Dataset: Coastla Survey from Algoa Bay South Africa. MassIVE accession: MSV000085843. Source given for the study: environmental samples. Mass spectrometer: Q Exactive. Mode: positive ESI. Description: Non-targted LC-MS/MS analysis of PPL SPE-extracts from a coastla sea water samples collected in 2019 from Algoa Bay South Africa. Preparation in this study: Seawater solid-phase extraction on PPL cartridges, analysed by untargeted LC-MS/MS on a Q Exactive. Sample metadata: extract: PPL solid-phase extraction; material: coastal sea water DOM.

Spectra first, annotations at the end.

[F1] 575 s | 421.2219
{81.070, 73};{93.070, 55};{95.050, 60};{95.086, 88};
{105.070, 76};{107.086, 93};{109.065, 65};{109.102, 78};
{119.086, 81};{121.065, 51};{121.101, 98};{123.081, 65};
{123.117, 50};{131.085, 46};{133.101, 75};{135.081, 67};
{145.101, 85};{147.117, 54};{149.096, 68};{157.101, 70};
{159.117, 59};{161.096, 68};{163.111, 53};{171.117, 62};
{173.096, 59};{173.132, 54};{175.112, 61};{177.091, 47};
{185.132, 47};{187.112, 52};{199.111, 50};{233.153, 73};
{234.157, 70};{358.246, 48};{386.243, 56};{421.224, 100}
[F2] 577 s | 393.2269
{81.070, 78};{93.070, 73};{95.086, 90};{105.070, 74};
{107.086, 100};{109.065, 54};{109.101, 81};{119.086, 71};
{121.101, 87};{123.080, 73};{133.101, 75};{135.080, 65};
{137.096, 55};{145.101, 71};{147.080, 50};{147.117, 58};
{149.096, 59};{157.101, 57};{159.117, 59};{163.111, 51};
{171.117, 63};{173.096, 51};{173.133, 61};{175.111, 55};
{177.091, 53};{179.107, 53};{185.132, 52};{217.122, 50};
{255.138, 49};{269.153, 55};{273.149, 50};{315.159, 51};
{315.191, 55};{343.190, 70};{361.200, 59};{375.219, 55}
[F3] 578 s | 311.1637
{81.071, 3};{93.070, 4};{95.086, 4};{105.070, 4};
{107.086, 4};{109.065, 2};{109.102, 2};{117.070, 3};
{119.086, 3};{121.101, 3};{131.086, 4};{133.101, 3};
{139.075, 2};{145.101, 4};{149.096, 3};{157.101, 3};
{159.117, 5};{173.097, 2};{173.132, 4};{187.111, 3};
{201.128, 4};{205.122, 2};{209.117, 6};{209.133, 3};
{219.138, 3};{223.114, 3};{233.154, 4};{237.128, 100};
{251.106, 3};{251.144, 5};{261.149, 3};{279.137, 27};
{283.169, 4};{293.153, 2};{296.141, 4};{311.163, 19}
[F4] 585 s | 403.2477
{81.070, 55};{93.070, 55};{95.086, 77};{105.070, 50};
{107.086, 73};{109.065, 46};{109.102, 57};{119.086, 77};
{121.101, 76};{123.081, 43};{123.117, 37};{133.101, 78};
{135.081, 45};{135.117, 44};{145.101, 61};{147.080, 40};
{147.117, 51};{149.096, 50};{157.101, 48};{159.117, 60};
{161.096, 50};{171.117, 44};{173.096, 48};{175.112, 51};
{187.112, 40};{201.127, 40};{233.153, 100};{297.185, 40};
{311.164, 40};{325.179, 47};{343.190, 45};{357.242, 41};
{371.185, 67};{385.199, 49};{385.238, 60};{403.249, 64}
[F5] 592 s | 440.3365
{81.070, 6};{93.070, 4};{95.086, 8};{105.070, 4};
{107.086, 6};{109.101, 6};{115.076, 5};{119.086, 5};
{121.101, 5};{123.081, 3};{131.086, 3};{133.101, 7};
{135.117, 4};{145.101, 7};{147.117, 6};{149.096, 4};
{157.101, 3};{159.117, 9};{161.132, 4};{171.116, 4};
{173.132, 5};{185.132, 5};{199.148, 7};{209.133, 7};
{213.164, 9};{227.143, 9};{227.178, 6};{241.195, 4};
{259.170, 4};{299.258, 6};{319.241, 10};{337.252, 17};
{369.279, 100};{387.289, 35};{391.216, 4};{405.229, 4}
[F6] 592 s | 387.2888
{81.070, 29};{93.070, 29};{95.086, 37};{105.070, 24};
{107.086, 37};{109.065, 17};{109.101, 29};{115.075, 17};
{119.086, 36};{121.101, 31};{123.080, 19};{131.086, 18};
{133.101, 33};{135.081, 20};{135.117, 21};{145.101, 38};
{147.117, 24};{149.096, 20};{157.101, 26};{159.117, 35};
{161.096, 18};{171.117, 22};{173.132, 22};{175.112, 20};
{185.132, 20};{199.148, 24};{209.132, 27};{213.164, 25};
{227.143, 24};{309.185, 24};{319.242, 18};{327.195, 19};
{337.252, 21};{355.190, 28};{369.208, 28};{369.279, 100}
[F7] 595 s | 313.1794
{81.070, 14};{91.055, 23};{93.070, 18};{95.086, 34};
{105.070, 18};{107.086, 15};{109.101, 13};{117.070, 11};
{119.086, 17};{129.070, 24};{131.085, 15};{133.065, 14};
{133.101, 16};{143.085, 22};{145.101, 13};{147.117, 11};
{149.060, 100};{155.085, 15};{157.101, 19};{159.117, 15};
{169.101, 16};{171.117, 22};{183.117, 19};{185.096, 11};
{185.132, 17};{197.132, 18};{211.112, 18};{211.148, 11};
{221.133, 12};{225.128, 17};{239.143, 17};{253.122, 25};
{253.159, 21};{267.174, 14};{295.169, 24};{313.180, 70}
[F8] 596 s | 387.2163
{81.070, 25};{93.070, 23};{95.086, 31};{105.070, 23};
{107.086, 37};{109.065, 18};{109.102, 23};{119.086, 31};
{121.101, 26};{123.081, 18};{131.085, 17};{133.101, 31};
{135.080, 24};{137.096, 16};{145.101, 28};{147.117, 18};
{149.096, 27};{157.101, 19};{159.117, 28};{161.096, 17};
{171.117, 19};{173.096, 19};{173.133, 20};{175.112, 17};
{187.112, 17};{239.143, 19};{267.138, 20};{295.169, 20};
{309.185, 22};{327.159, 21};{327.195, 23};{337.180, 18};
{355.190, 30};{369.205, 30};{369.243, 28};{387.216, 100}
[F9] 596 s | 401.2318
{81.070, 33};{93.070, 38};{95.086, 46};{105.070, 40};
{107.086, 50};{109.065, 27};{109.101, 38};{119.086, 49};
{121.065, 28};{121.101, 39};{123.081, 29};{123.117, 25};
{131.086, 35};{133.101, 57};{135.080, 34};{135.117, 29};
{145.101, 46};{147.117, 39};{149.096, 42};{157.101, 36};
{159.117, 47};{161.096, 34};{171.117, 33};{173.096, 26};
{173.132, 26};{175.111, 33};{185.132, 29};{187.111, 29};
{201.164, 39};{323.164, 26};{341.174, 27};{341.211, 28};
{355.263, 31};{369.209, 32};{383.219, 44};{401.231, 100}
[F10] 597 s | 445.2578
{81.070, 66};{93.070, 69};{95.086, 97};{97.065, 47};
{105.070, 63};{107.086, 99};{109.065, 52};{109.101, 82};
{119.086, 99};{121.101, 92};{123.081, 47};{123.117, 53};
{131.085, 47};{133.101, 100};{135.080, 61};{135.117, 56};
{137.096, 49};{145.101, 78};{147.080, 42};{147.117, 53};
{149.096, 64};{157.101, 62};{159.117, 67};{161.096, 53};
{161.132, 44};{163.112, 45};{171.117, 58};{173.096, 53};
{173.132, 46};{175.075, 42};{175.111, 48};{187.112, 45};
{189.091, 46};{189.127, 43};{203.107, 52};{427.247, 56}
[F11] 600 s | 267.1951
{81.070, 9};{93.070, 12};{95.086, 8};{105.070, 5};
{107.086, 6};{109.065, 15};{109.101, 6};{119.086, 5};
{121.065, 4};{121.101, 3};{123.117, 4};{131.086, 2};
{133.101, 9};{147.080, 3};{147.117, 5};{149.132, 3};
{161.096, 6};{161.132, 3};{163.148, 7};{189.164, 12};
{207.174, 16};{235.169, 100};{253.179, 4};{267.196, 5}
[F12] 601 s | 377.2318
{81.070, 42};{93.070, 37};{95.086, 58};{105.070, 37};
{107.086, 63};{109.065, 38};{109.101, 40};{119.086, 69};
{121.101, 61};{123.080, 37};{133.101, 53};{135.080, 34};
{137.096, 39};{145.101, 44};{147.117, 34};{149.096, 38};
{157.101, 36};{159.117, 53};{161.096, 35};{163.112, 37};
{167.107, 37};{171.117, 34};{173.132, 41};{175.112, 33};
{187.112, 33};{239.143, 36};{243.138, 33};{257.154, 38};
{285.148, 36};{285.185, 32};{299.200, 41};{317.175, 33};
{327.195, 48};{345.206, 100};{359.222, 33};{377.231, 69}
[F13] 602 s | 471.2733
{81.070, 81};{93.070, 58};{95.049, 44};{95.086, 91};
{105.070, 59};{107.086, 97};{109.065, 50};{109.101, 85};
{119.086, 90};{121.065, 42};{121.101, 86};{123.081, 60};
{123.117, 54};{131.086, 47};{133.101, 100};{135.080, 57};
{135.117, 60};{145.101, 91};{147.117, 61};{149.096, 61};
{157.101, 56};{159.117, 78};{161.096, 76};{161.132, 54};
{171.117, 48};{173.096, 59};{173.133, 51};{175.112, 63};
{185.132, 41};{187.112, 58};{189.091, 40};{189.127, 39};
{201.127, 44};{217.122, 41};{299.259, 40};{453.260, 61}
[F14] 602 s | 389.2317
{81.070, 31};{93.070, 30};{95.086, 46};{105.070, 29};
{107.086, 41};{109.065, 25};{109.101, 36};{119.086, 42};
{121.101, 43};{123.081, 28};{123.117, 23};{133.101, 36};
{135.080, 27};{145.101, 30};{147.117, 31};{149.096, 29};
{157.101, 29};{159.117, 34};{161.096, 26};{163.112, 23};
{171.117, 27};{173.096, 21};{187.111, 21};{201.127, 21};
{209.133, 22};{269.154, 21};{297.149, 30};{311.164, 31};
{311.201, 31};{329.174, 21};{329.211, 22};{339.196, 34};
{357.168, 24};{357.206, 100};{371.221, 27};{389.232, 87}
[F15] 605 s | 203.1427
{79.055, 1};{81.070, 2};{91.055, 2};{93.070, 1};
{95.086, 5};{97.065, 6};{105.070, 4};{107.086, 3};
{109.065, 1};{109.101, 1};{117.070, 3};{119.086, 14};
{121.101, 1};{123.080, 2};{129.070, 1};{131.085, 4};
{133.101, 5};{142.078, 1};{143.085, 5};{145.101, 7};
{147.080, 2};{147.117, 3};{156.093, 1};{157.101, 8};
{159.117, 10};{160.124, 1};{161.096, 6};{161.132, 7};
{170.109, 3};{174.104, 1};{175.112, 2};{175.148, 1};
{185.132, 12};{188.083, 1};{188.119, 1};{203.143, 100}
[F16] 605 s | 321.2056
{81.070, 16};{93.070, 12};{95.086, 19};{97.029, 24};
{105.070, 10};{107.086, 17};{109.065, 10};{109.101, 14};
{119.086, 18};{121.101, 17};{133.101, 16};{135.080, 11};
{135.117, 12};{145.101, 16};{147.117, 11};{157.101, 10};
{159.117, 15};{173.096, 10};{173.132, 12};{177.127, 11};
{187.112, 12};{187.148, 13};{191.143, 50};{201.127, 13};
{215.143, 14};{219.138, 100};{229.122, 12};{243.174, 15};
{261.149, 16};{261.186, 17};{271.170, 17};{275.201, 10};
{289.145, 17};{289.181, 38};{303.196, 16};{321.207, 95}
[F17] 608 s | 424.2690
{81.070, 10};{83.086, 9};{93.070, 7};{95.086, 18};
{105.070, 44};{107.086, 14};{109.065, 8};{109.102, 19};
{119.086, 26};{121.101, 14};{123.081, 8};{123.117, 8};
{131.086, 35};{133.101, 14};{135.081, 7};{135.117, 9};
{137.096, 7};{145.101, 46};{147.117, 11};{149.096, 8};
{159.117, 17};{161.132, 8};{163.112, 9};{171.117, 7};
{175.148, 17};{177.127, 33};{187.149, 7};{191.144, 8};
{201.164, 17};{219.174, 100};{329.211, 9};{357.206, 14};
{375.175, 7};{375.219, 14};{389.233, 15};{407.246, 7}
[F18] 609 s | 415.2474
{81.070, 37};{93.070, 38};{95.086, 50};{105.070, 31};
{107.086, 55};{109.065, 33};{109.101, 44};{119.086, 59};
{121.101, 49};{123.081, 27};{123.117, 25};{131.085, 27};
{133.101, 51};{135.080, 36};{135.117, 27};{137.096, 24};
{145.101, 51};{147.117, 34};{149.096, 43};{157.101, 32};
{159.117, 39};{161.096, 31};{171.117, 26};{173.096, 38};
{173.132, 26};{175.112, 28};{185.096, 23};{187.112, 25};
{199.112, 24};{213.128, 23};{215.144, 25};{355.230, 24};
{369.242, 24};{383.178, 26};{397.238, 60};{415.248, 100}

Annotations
F1 (421.2219): Composition C23H33O7+; not identified further.
Peak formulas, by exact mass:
- 81.070 C6H9+
- 93.070 C7H9+
- 95.050 C6H7O+
- 95.086 C7H11+
- 105.070 C8H9+
- 107.086 C8H11+
- 109.065 C7H9O+
- 109.102 C8H13+
- 119.086 C9H11+
- 121.065 C8H9O+
- 123.117 C9H15+
- 131.085 C10H11+
- 147.117 C11H15+
- 163.111 C11H15O+
- 171.117 C13H15+
- 173.132 C13H17+
- 175.112 C12H15O+
- 177.091 C11H13O2+
- 185.132 C14H17+
- 199.111 C14H15O+
- 233.153 C15H21O2+
- 421.224 C23H33O7+ precursor
F2 (393.2269): Composition C22H33O6+; not identified further.
Peak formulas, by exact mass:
- 81.070 C6H9+
- 93.070 C7H9+
- 95.086 C7H11+
- 105.070 C8H9+
- 107.086 C8H11+
- 109.065 C7H9O+
- 109.101 C8H13+
- 119.086 C9H11+
- 137.096 C9H13O+
- 147.080 C10H11O+
- 147.117 C11H15+
- 163.111 C11H15O+
- 171.117 C13H15+
- 173.133 C13H17+
- 175.111 C12H15O+
- 177.091 C11H13O2+
- 179.107 C11H15O2+
- 185.132 C14H17+
- 217.122 C14H17O2+
- 273.149 C17H21O3+
- 315.159 C19H23O4+ (loss of C3H10O2)
- 343.190 C21H27O4+ (loss of CH6O2)
F3 (311.1637): Composition C20H23O3+; not identified further.
Peak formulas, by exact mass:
- 93.070 C7H9+
- 107.086 C8H11+
- 131.086 C10H11+
- 173.132 C13H17+
- 201.128 C14H17O+
- 209.117 C12H17O3+
- 237.128 C17H17O+ (loss of C3H6O2)
- 251.144 C18H19O+ (loss of C2H4O2)
- 283.169 C19H23O2+ (loss of CO)
- 311.163 C20H23O3+ precursor
F4 (403.2477): Composition C24H35O5+; not identified further.
Peak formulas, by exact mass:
- 81.070 C6H9+
- 93.070 C7H9+
- 95.086 C7H11+
- 105.070 C8H9+
- 107.086 C8H11+
- 109.065 C7H9O+
- 109.102 C8H13+
- 119.086 C9H11+
- 123.117 C9H15+
- 135.117 C10H15+
- 147.080 C10H11O+
- 147.117 C11H15+
- 171.117 C13H15+
- 175.112 C12H15O+
- 201.127 C14H17O+
- 233.153 C15H21O2+
- 297.185 C20H25O2+
- 343.190 C21H27O4+ (loss of C3H8O)
- 357.242 C23H33O3+ (loss of CH2O2)
- 385.238 C24H33O4+ (loss of H2O)
- 403.249 C24H35O5+ precursor
F5 (440.3365): C25H42O5, [M+NH4]+: Cholic Acid, Methyl Ester or an isomer (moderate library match). COC(=O)CCC(C)C1CCC2C3C(O)CC4CC(O)CCC4(C)C3CC(O)C12C. Belongs to Lipids and lipid-like molecules / Steroids and steroid derivatives.
Peak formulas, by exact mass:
- 115.076 C6H11O2+
- 199.148 C15H19+
- 209.133 C16H17+
- 213.164 C16H21+
- 337.252 C24H33O+
- 369.279 C25H37O2+ (loss of H9NO3)
- 387.289 C25H39O3+ (loss of 2 H2O + NH3)
F6 (387.2888): Composition C25H39O3+; not identified further. Likely class: Steroids and steroid derivatives. Possibly an in-source product of F5.
Peak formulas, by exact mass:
- 81.070 C6H9+
- 93.070 C7H9+
- 95.086 C7H11+
- 105.070 C8H9+
- 107.086 C8H11+
- 109.065 C7H9O+
- 109.101 C8H13+
- 115.075 C6H11O2+
- 119.086 C9H11+
- 131.086 C10H11+
- 135.117 C10H15+
- 147.117 C11H15+
- 171.117 C13H15+
- 173.132 C13H17+
- 175.112 C12H15O+
- 185.132 C14H17+
- 199.148 C15H19+
- 209.132 C16H17+
- 213.164 C16H21+
- 227.143 C16H19O+
- 319.242 C24H31+ (loss of CH8O3)
- 337.252 C24H33O+ (loss of CH6O2)
- 369.279 C25H37O2+ (loss of H2O)
F7 (313.1794): Composition C20H25O3+; not identified further.
Peak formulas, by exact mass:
- 81.070 C6H9+
- 91.055 C7H7+
- 93.070 C7H9+
- 95.086 C7H11+
- 105.070 C8H9+
- 107.086 C8H11+
- 109.101 C8H13+
- 117.070 C9H9+
- 119.086 C9H11+
- 129.070 C10H9+
- 131.085 C10H11+
- 133.065 C9H9O+
- 143.085 C11H11+
- 147.117 C11H15+
- 149.060 C9H9O2+
- 155.085 C12H11+
- 169.101 C13H13+
- 171.117 C13H15+
- 183.117 C14H15+
- 185.096 C13H13O+
- 185.132 C14H17+
- 197.132 C15H17+
- 211.112 C15H15O+
- 211.148 C16H19+
- 221.133 C17H17+ (loss of C3H8O3)
- 225.128 C16H17O+ (loss of C4H8O2)
- 239.143 C17H19O+ (loss of C3H6O2)
- 253.122 C17H17O2+ (loss of C3H8O)
- 253.159 C18H21O+ (loss of C2H4O2)
- 267.174 C19H23O+ (loss of CH2O2)
- 295.169 C20H23O2+ (loss of H2O)
- 313.180 C20H25O3+ precursor
F8 (387.2163): Composition C23H31O5+; not identified further.
Peak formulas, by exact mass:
- 81.070 C6H9+
- 93.070 C7H9+
- 95.086 C7H11+
- 105.070 C8H9+
- 107.086 C8H11+
- 109.065 C7H9O+
- 109.102 C8H13+
- 119.086 C9H11+
- 131.085 C10H11+
- 137.096 C9H13O+
- 147.117 C11H15+
- 171.117 C13H15+
- 173.133 C13H17+
- 175.112 C12H15O+
- 239.143 C17H19O+
- 267.138 C18H19O2+
- 295.169 C20H23O2+ (loss of C3H8O3)
- 309.185 C21H25O2+ (loss of C2H6O3)
- 327.159 C20H23O4+ (loss of C3H8O)
- 327.195 C21H27O3+ (loss of C2H4O2)
- 337.180 C22H25O3+ (loss of CH6O2)
- 355.190 C22H27O4+ (loss of CH4O)
- 387.216 C23H31O5+ precursor
F9 (401.2318): Composition C24H33O5+; not identified further.
Peak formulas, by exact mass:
- 81.070 C6H9+
- 93.070 C7H9+
- 95.086 C7H11+
- 105.070 C8H9+
- 107.086 C8H11+
- 109.065 C7H9O+
- 109.101 C8H13+
- 119.086 C9H11+
- 121.065 C8H9O+
- 123.117 C9H15+
- 131.086 C10H11+
- 135.117 C10H15+
- 147.117 C11H15+
- 171.117 C13H15+
- 173.132 C13H17+
- 175.111 C12H15O+
- 185.132 C14H17+
- 201.164 C15H21+
- 323.164 C21H23O3+ (loss of C3H10O2)
- 341.174 C21H25O4+ (loss of C3H8O)
- 341.211 C22H29O3+ (loss of C2H4O2)
- 401.231 C24H33O5+ precursor
F10 (445.2578): Composition C26H37O6+; not identified further.
Peak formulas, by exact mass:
- 81.070 C6H9+
- 93.070 C7H9+
- 95.086 C7H11+
- 97.065 C6H9O+
- 105.070 C8H9+
- 107.086 C8H11+
- 109.065 C7H9O+
- 109.101 C8H13+
- 119.086 C9H11+
- 123.117 C9H15+
- 131.085 C10H11+
- 135.117 C10H15+
- 137.096 C9H13O+
- 147.080 C10H11O+
- 147.117 C11H15+
- 161.132 C12H17+
- 163.112 C11H15O+
- 171.117 C13H15+
- 173.132 C13H17+
- 175.075 C11H11O2+
- 175.111 C12H15O+
- 189.091 C12H13O2+
- 189.127 C13H17O+
- 203.107 C13H15O2+
- 427.247 C26H35O5+ (loss of H2O)
F11 (267.1951): Level 3: related to the [M+H]+ ion of Methyl jasmonate, CCC=CCC1C(=O)CCC1CC(=O)OC, with +C3H6 (+42.0470 Da). (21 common, 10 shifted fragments) Formula C16H26O3, [M+H]+. The formula is firmer than the structure.
Peak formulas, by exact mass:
- 81.070 C6H9+
- 93.070 C7H9+
- 95.086 C7H11+
- 105.070 C8H9+
- 107.086 C8H11+
- 109.065 C7H9O+
- 109.101 C8H13+
- 119.086 C9H11+
- 123.117 C9H15+
- 131.086 C10H11+
- 147.117 C11H15+
- 149.132 C11H17+
- 161.132 C12H17+
- 163.148 C12H19+
- 189.164 C14H21+ (loss of C2H6O3)
- 207.174 C14H23O+ (loss of C2H4O2)
- 235.169 C15H23O2+ (loss of CH4O)
- 267.196 C16H27O3+ precursor
F12 (377.2318): Composition C22H33O5+; not identified further.
Peak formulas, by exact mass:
- 81.070 C6H9+
- 93.070 C7H9+
- 95.086 C7H11+
- 105.070 C8H9+
- 107.086 C8H11+
- 109.065 C7H9O+
- 109.101 C8H13+
- 119.086 C9H11+
- 137.096 C9H13O+
- 147.117 C11H15+
- 163.112 C11H15O+
- 167.107 C10H15O2+
- 171.117 C13H15+
- 173.132 C13H17+
- 175.112 C12H15O+
- 243.138 C16H19O2+
- 257.154 C17H21O2+
- 285.185 C19H25O2+ (loss of C3H8O3)
- 299.200 C20H27O2+ (loss of C2H6O3)
- 317.175 C19H25O4+ (loss of C3H8O)
- 327.195 C21H27O3+ (loss of CH6O2)
- 345.206 C21H29O4+ (loss of CH4O)
- 359.222 C22H31O4+ (loss of H2O)
- 377.231 C22H33O5+ precursor
F13 (471.2733): Composition C28H39O6+; not identified further.
Peak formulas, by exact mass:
- 81.070 C6H9+
- 93.070 C7H9+
- 95.049 C6H7O+
- 95.086 C7H11+
- 105.070 C8H9+
- 107.086 C8H11+
- 109.065 C7H9O+
- 109.101 C8H13+
- 119.086 C9H11+
- 121.065 C8H9O+
- 123.117 C9H15+
- 131.086 C10H11+
- 135.117 C10H15+
- 147.117 C11H15+
- 161.132 C12H17+
- 171.117 C13H15+
- 173.133 C13H17+
- 175.112 C12H15O+
- 185.132 C14H17+
- 189.091 C12H13O2+
- 201.127 C14H17O+
- 217.122 C14H17O2+
F14 (389.2317): Composition C23H33O5+; not identified further.
Peak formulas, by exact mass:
- 81.070 C6H9+
- 93.070 C7H9+
- 95.086 C7H11+
- 105.070 C8H9+
- 107.086 C8H11+
- 109.065 C7H9O+
- 109.101 C8H13+
- 119.086 C9H11+
- 123.117 C9H15+
- 147.117 C11H15+
- 163.112 C11H15O+
- 171.117 C13H15+
- 201.127 C14H17O+
- 209.133 C16H17+
- 269.154 C18H21O2+
- 311.164 C20H23O3+ (loss of C3H10O2)
- 311.201 C21H27O2+ (loss of C2H6O3)
- 329.211 C21H29O3+ (loss of C2H4O2)
- 339.196 C22H27O3+ (loss of CH6O2)
- 357.206 C22H29O4+ (loss of CH4O)
- 389.232 C23H33O5+ precursor
F15 (203.1427): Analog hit: Dihydrojasmonic Acid | CCCCCC1C(=O)CCC1CC(=O)O | [M+H-2H2O]+ | delta +26.0157 | +C2H2. 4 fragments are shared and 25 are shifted. Ion formula C14H19O+. Probably C2H2 more (two carbons and a double bond); the site is not known. The scaffold is a hypothesis.
Peak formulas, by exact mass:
- 79.055 C6H7+
- 81.070 C6H9+
- 91.055 C7H7+
- 93.070 C7H9+
- 95.086 C7H11+
- 97.065 C6H9O+
- 105.070 C8H9+ (loss of C6H10O)
- 107.086 C8H11+ (loss of C6H8O)
- 109.065 C7H9O+ (loss of C7H10)
- 109.101 C8H13+ (loss of C6H6O)
- 117.070 C9H9+ (loss of C5H10O)
- 119.086 C9H11+ (loss of C5H8O)
- 131.085 C10H11+ (loss of C4H8O)
- 143.085 C11H11+ (loss of C3H8O)
- 147.080 C10H11O+ (loss of C4H8)
- 147.117 C11H15+ (loss of C3H4O)
- 161.132 C12H17+ (loss of C2H2O)
- 170.109 C13H14+•
- 175.112 C12H15O+ (loss of C2H4)
- 175.148 C13H19+ (loss of CO)
- 185.132 C14H17+ (loss of H2O)
- 203.143 C14H19O+ precursor
F16 (321.2056): Composition C19H29O4+; not identified further.
Peak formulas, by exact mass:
- 81.070 C6H9+
- 93.070 C7H9+
- 95.086 C7H11+
- 97.029 C5H5O2+
- 105.070 C8H9+
- 107.086 C8H11+
- 109.065 C7H9O+
- 109.101 C8H13+
- 119.086 C9H11+
- 135.117 C10H15+
- 147.117 C11H15+
- 173.132 C13H17+
- 177.127 C12H17O+
- 187.148 C14H19+
- 191.143 C13H19O+
- 201.127 C14H17O+
- 215.143 C15H19O+
- 219.138 C14H19O2+
- 243.174 C17H23O+ (loss of C2H6O3)
- 261.149 C16H21O3+ (loss of C3H8O)
- 261.186 C17H25O2+ (loss of C2H4O2)
- 271.170 C18H23O2+ (loss of CH6O2)
- 275.201 C18H27O2+ (loss of CH2O2)
- 289.181 C18H25O3+ (loss of CH4O)
- 303.196 C19H27O3+ (loss of H2O)
- 321.207 C19H29O4+ precursor
F17 (424.2690): Best ion formula, uncertain: C23H38NO6+. This ion alone may not settle the call.
Peak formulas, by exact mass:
- 81.070 C6H9+
- 83.086 C6H11+
- 93.070 C7H9+
- 95.086 C7H11+
- 105.070 C8H9+
- 107.086 C8H11+
- 109.065 C7H9O+
- 109.102 C8H13+
- 119.086 C9H11+
- 123.117 C9H15+
- 131.086 C10H11+
- 135.117 C10H15+
- 137.096 C9H13O+
- 147.117 C11H15+
- 161.132 C12H17+
- 163.112 C11H15O+
- 171.117 C13H15+
- 175.148 C13H19+
- 177.127 C12H17O+
- 187.149 C14H19+
- 191.144 C13H19O+
- 201.164 C15H21+
- 219.174 C15H23O+
- 329.211 C21H29O3+ (loss of C2H9NO3)
- 357.206 C22H29O4+ (loss of CH9NO2)
- 389.233 C23H33O5+ (loss of H2O + NH3)
F18 (415.2474): Composition C25H35O5+; not identified further.
Peak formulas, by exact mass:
- 81.070 C6H9+
- 93.070 C7H9+
- 95.086 C7H11+
- 105.070 C8H9+
- 107.086 C8H11+
- 109.065 C7H9O+
- 109.101 C8H13+
- 119.086 C9H11+
- 123.117 C9H15+
- 131.085 C10H11+
- 135.117 C10H15+
- 137.096 C9H13O+
- 147.117 C11H15+
- 171.117 C13H15+
- 173.132 C13H17+
- 175.112 C12H15O+
- 185.096 C13H13O+
- 199.112 C14H15O+
- 213.128 C15H17O+
- 215.144 C15H19O+
- 369.242 C24H33O3+ (loss of CH2O2)
- 397.238 C25H33O4+ (loss of H2O)
- 415.248 C25H35O5+ precursor
